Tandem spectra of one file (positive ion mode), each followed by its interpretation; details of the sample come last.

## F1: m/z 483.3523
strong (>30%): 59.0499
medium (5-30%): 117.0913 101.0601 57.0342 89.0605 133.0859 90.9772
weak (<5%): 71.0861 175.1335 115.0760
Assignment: [M+H]+ of C24H50O9: PPG (8), CC(O)COC(C)COC(C)COC(C)COC(C)COC(C)COC(C)COC(C)CO, or an isomer much like it. Confidence 0.94. Observed at 42.7 min.
Peaks:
- 133.0859 C6H13O3+
- 117.0913 C6H13O2+
- 101.0601 C5H9O2+
- 89.0605 C4H9O2+
- 59.0499 C3H7O+
- 57.0342 C3H5O+
Ranked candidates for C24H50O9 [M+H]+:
- PPG (8), CC(O)COC(C)COC(C)COC(C)COC(C)COC(C)COC(C)COC(C)CO, p=0.43
- something else, p=0.57

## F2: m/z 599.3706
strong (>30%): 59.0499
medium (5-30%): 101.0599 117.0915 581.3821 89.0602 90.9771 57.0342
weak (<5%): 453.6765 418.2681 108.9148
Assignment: C34H56KO6+; most likely C34H56O6 as [M+K]+. No structure assigned. Another ion of the same compound would help confirm this. Confidence 0.91. Observed at 42.7 min.
Peaks:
- 117.0915 C6H13O2+
- 101.0599 C5H9O2+
- 59.0499 C3H7O+
- 57.0342 C3H5O+

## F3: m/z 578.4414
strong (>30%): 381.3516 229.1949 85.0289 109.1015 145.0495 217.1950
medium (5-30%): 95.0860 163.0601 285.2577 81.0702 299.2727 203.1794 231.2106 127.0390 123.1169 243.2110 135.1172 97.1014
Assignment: The ion is C34H60NO6+. Class: Steroids and steroid derivatives. Confidence 1.00. Observed at 42.8 min.
Peaks:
- 381.3516 C28H45+
- 285.2577 C21H33+
- 243.2110 C18H27+
- 231.2106 C17H27+
- 229.1949 C17H25+
- 217.1950 C16H25+
- 203.1794 C15H23+
- 163.0601 C6H11O5+
- 145.0495 C6H9O4+
- 135.1172 C10H15+
- 127.0390 C6H7O3+
- 123.1169 C9H15+
- 109.1015 C8H13+
- 97.1014 C7H13+
- 95.0860 C7H11+
- 85.0289 C4H5O2+
- 81.0702 C6H9+

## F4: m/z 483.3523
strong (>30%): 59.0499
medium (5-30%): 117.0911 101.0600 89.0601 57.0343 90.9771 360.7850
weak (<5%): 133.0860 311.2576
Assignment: [M+H]+ of C24H50O9: PPG (8), CC(O)COC(C)COC(C)COC(C)COC(C)COC(C)COC(C)COC(C)CO, or an isomer much like it. Confidence 0.94. Observed at 42.8 min.
Peaks:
- 133.0860 C6H13O3+
- 117.0911 C6H13O2+
- 101.0600 C5H9O2+
- 89.0601 C4H9O2+
- 59.0499 C3H7O+
- 57.0343 C3H5O+
Ranked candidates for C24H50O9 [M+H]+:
- PPG (8), CC(O)COC(C)COC(C)COC(C)COC(C)COC(C)COC(C)COC(C)CO, p=0.43
- something else, p=0.57

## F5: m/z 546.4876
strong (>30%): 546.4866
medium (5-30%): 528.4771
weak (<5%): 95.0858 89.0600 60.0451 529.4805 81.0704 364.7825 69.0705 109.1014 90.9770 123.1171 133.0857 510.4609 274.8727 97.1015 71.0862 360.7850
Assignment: C35H64NO3+; most likely C35H63NO3 as [M+H]+. No structure assigned. Confidence 0.78. Observed at 42.8 min.
Peaks:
- 546.4866 C35H64NO3+ precursor
- 528.4771 C35H62NO2+
- 123.1171 C9H15+
- 109.1014 C8H13+
- 97.1015 C7H13+
- 95.0858 C7H11+
- 81.0704 C6H9+
- 71.0862 C5H11+
- 69.0705 C5H9+
- 60.0451 C2H6NO+

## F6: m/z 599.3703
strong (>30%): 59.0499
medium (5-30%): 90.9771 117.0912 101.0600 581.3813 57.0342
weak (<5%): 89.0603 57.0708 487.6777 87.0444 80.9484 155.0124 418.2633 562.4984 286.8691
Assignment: C34H56KO6+; most likely C34H56O6 as [M+K]+. No structure assigned. Another ion of the same compound would help confirm this. Confidence 0.91. Observed at 42.8 min.
Peaks:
- 117.0912 C6H13O2+
- 101.0600 C5H9O2+
- 87.0444 C4H7O2+
- 59.0499 C3H7O+
- 57.0708 C4H9+
- 57.0342 C3H5O+

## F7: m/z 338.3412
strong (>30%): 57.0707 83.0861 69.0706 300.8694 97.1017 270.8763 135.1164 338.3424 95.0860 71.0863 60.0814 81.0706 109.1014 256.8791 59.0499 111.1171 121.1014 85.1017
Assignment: The ion is C22H44NO+. Confidence 0.99. Observed at 42.8 min.
Peaks:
- 338.3424 C22H44NO+ precursor
- 135.1164 C10H15+
- 121.1014 C9H13+
- 111.1171 C8H15+
- 109.1014 C8H13+
- 97.1017 C7H13+
- 95.0860 C7H11+
- 85.1017 C6H13+
- 83.0861 C6H11+
- 81.0706 C6H9+
- 71.0863 C5H11+
- 69.0706 C5H9+
- 60.0814 C3H10N+
- 59.0499 C3H7O+
- 57.0707 C4H9+

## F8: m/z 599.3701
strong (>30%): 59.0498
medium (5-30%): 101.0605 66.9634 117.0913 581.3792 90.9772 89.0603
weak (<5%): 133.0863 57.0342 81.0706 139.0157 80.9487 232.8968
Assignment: C34H56KO6+; most likely C34H56O6 as [M+K]+. No structure assigned. Another ion of the same compound would help confirm this. Confidence 0.91. Observed at 42.9 min.
Peaks:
- 117.0913 C6H13O2+
- 101.0605 C5H9O2+
- 59.0498 C3H7O+
- 57.0342 C3H5O+

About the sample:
Organism: Bathymodiolus brooksi
Acquired on: Q Exactive
Preparation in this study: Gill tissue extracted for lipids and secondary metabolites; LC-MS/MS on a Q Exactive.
This injection: material: gill tissue
Data set: Bathymodiolus comp
